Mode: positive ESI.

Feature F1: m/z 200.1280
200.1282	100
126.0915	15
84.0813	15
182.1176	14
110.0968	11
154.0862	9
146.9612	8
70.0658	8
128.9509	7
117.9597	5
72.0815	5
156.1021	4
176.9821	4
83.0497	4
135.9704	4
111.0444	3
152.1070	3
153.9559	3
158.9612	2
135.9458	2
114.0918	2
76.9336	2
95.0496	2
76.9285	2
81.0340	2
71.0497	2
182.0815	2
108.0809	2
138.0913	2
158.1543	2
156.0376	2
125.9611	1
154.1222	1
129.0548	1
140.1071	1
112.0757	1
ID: Ion formula C10H18NO3+; adduct and structure open. Confidence 0.99. RT 943 s.
Fragment ions: m/z 70.0658 C4H8N+; m/z 71.0497 C4H7O+; m/z 72.0815 C4H10N+; m/z 81.0340 C5H5O+; m/z 83.0497 C5H7O+; m/z 84.0813 C5H10N+; m/z 95.0496 C6H7O+; m/z 108.0809 C7H10N+ (C3H8O3 lost); m/z 110.0968 C7H12N+ (C3H6O3 lost); m/z 111.0444 C6H7O2+ (C4H11NO lost); m/z 112.0757 C6H10NO+ (C4H8O2 lost); m/z 114.0918 C6H12NO+ (C4H6O2 lost); m/z 126.0915 C7H12NO+ (C3H6O2 lost); m/z 129.0548 C6H9O3+ (C4H9N lost); m/z 138.0913 C8H12NO+ (C2H6O2 lost); m/z 140.1071 C8H14NO+ (C2H4O2 lost); m/z 152.1070 C9H14NO+ (CH4O2 lost); m/z 154.0862 C8H12NO2+ (C2H6O lost); m/z 154.1222 C9H16NO+ (CH2O2 lost); m/z 156.1021 C8H14NO2+ (C2H4O lost); m/z 182.1176 C10H16NO2+ (H2O lost); m/z 200.1282 C10H18NO3+ precursor

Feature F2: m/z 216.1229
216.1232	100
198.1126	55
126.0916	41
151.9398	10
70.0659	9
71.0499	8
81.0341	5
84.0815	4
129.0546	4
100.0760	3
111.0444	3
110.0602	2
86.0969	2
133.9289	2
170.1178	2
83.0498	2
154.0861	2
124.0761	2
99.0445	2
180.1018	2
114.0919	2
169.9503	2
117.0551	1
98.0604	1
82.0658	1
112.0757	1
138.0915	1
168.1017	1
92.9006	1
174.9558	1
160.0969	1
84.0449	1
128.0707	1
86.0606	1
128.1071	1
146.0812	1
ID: Ion formula C10H18NO4+; adduct and structure open. Confidence 1.00. RT 945 s.
Fragment ions: m/z 70.0659 C4H8N+; m/z 71.0499 C4H7O+; m/z 81.0341 C5H5O+; m/z 84.0815 C5H10N+; m/z 100.0760 C5H10NO+; m/z 110.0602 C6H8NO+; m/z 111.0444 C6H7O2+; m/z 126.0916 C7H12NO+ (C3H6O3 lost); m/z 129.0546 C6H9O3+ (C4H9NO lost); m/z 198.1126 C10H16NO3+ (H2O lost); m/z 216.1232 C10H18NO4+ precursor

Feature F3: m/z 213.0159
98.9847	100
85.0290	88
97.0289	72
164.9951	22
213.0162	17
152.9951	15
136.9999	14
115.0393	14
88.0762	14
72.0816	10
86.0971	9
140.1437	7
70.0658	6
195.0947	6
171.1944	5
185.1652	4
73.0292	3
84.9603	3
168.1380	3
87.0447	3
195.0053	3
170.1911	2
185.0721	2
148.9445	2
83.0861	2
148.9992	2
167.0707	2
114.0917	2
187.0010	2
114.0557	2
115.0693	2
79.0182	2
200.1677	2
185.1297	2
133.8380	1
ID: Ion formula C5H10O7P+; adduct and structure open. Confidence 1.00. RT 956 s.
Fragment ions: m/z 85.0290 C4H5O2+; m/z 97.0289 C5H5O2+; m/z 98.9847 H4O4P+; m/z 115.0393 C5H7O3+ (H3PO4 lost); m/z 136.9999 C3H6O4P+ (C2H4O3 lost); m/z 152.9951 C3H6O5P+ (C2H4O2 lost); m/z 164.9951 C4H6O5P+ (CH4O2 lost); m/z 213.0162 C5H10O7P+ precursor

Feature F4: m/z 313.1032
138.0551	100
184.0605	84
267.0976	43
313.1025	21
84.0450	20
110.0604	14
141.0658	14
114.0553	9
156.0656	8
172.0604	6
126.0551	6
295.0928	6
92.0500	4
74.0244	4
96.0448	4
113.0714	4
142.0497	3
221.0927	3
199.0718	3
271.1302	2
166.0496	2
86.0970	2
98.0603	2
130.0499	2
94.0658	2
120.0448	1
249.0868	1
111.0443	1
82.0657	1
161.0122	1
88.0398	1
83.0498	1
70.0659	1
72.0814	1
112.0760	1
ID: Ion formula C13H17N2O7+; adduct and structure open. Class: Carboxylic acids and derivatives. Confidence 0.99. RT 936 s.
Fragment ions: m/z 84.0450 C4H6NO+; m/z 92.0500 C6H6N+; m/z 110.0604 C6H8NO+; m/z 114.0553 C5H8NO2+; m/z 126.0551 C6H8NO2+; m/z 138.0551 C7H8NO2+; m/z 141.0658 C6H9N2O2+; m/z 156.0656 C7H10NO3+; m/z 172.0604 C7H10NO4+; m/z 184.0605 C8H10NO4+; m/z 267.0976 C12H15N2O5+ (CH2O2 lost); m/z 295.0928 C13H15N2O6+ (H2O lost); m/z 313.1025 C13H17N2O7+ precursor

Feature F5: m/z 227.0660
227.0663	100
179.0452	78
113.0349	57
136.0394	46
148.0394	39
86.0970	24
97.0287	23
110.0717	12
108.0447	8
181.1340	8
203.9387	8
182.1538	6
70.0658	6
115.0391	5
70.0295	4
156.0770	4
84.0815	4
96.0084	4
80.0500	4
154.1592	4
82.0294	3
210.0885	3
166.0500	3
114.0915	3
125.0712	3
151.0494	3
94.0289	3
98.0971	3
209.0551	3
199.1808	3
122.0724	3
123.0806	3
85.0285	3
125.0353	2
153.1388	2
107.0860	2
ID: Ion formula C9H11N2O5+; adduct and structure open. Confidence 1.00. RT 952 s.
Fragment ions: m/z 70.0295 C3H4NO+; m/z 70.0658 C4H8N+; m/z 80.0500 C5H6N+; m/z 82.0294 C4H4NO+; m/z 96.0084 C4H2NO2+; m/z 97.0287 C5H5O2+; m/z 108.0447 C6H6NO+; m/z 113.0349 C4H5N2O2+; m/z 136.0394 C7H6NO2+ (C2H5NO3 lost); m/z 148.0394 C8H6NO2+ (CH5NO3 lost); m/z 166.0500 C8H8NO3+ (CH3NO2 lost); m/z 179.0452 C8H7N2O3+ (CH4O2 lost); m/z 227.0663 C9H11N2O5+ precursor

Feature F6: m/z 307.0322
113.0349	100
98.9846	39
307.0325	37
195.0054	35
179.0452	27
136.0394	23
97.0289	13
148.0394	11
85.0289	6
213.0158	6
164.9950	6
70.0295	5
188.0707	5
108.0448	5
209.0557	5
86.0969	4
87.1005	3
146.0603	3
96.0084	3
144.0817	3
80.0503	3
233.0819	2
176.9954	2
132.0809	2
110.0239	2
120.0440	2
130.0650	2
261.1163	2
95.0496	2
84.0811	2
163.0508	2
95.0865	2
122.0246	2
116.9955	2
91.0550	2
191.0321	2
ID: Ion formula C9H12N2O8P+; adduct and structure open. Confidence 0.99. RT 947 s.
Fragment ions: m/z 70.0295 C3H4NO+; m/z 85.0289 C4H5O2+; m/z 97.0289 C5H5O2+; m/z 98.9846 H4O4P+; m/z 108.0448 C6H6NO+; m/z 113.0349 C4H5N2O2+; m/z 136.0394 C7H6NO2+; m/z 148.0394 C8H6NO2+; m/z 164.9950 C4H6O5P+; m/z 179.0452 C8H7N2O3+; m/z 195.0054 C5H8O6P+; m/z 209.0557 C9H9N2O4+ (H3PO4 lost); m/z 213.0158 C5H10O7P+ (C4H2N2O lost); m/z 307.0325 C9H12N2O8P+ precursor
Structure candidates for C9H11N2O8P [M+H]+, most likely first: O=C1CC2OCC3OC(C4OP(=O)(O)OC34)N2C(=O)N1 (11%); O=c1ccn2c(n1)OC1C(OP(=O)(O)O)C(CO)OC12 (in silico) (4%); not listed (85%)

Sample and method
Instrument: Q Exactive
Extract: PBS
Run type: medium control
Medium: SY
Dataset: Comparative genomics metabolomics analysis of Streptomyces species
